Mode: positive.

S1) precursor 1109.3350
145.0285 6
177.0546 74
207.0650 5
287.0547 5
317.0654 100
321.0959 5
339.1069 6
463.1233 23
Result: Composition C50H61O28+; not identified further. Likely class: Flavonoids. Retention 4.1 min.
Peaks:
463.1233 C22H23O11+
339.1069 C16H19O8+
321.0959 C16H17O7+
317.0654 C16H13O7+
287.0547 C15H11O6+
207.0650 C11H11O4+
177.0546 C10H9O3+
145.0285 C9H5O2+

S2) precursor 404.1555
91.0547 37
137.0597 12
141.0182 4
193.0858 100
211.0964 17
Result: C17H26NO10+; most likely C17H22O10 as [M+NH4]+. No structure assigned. Likely class: Organooxygen compounds. Retention 4.2 min.
Candidates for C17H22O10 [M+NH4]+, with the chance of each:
0.07 O=C(Cc1ccccc1)OCC(CO)OC1OC(C(=O)O)C(O)C(O)C1O (in silico)
0.04 O=C(Cc1ccccc1)OCC(O)COC1OC(C(=O)O)C(O)C(O)C1O (in silico)
0.89 not listed
Peaks:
211.0964 C11H15O4+
193.0858 C11H13O3+
137.0597 C8H9O2+
91.0547 C7H7+

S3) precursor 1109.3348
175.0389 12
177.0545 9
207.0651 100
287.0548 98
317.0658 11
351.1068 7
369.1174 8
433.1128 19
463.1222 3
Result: Composition C50H61O28+; not identified further. Retention 4.2 min.
Peaks:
433.1128 C21H21O10+
369.1174 C17H21O9+
351.1068 C17H19O8+
317.0658 C16H13O7+
287.0548 C15H11O6+
207.0651 C11H11O4+
177.0545 C10H9O3+
175.0389 C10H7O3+

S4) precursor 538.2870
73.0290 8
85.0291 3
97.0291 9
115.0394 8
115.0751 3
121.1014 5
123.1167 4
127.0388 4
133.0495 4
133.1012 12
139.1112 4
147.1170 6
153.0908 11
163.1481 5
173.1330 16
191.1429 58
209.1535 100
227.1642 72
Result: C24H44NO12+; most likely C24H40O12 as [M+NH4]+. No structure assigned. Retention 4.1 min.
Peaks:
227.1642 C13H23O3+
209.1535 C13H21O2+
191.1429 C13H19O+
173.1330 C13H17+
163.1481 C12H19+
153.0908 C9H13O2+
147.1170 C11H15+
133.1012 C10H13+
133.0495 C5H9O4+
127.0388 C6H7O3+
123.1167 C9H15+
121.1014 C9H13+
115.0394 C5H7O3+
97.0291 C5H5O2+
73.0290 C3H5O2+

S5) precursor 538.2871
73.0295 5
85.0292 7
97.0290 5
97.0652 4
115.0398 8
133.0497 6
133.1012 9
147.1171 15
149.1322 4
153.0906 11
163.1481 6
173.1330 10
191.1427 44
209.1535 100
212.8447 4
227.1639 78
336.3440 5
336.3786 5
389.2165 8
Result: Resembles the [M+NH4]+ spectrum of Salvionoside B (CC1=CC(=O)CC(C)(C)C1C=CC(C)OC1OC(CO)C(O)C(O)C1OC1OCC(O)(CO)C1O, m/z 520.2752); the precursor differs by +H2O. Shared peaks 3, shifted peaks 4. That gives C24H44NO12+. The formula is firmer than the structure. Retention 4.1 min.
Peaks:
389.2165 C19H33O8+
227.1639 C13H23O3+
209.1535 C13H21O2+
191.1427 C13H19O+
173.1330 C13H17+
163.1481 C12H19+
149.1322 C11H17+
133.1012 C10H13+

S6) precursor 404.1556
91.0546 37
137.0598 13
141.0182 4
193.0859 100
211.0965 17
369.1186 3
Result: C17H26NO10+; most likely C17H22O10 as [M+NH4]+. No structure assigned. Likely class: Organooxygen compounds. Retention 4.2 min.
Candidates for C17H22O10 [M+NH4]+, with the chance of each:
0.07 O=C(Cc1ccccc1)OCC(CO)OC1OC(C(=O)O)C(O)C(O)C1O (in silico)
0.04 O=C(Cc1ccccc1)OCC(O)COC1OC(C(=O)O)C(O)C(O)C1O (in silico)
0.89 not listed
Peaks:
211.0965 C11H15O4+
193.0859 C11H13O3+
137.0598 C8H9O2+
91.0546 C7H7+

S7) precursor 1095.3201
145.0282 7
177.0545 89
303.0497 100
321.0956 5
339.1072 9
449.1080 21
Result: Composition C49H59O28+; not identified further. Likely class: Flavonoids. Retention 4.1 min.
Peaks:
449.1080 C21H21O11+
339.1072 C16H19O8+
321.0956 C16H17O7+
303.0497 C15H11O7+
177.0545 C10H9O3+
145.0282 C9H5O2+

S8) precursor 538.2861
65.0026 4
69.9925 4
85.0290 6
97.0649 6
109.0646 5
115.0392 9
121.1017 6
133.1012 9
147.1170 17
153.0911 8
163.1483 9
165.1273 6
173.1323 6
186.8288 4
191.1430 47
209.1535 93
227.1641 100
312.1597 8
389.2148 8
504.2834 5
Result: C24H44NO12+; most likely C24H40O12 as [M+NH4]+. No structure assigned. Retention 4.1 min.
Peaks:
227.1641 C13H23O3+
209.1535 C13H21O2+
191.1430 C13H19O+
173.1323 C13H17+
165.1273 C11H17O+
163.1483 C12H19+
153.0911 C9H13O2+
147.1170 C11H15+
133.1012 C10H13+
121.1017 C9H13+
115.0392 C5H7O3+
109.0646 C7H9O+
97.0649 C6H9O+
85.0290 C4H5O2+

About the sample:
Organism or sample type: Cereus peruvianus
Instrument: Orbitrap Fusion
Run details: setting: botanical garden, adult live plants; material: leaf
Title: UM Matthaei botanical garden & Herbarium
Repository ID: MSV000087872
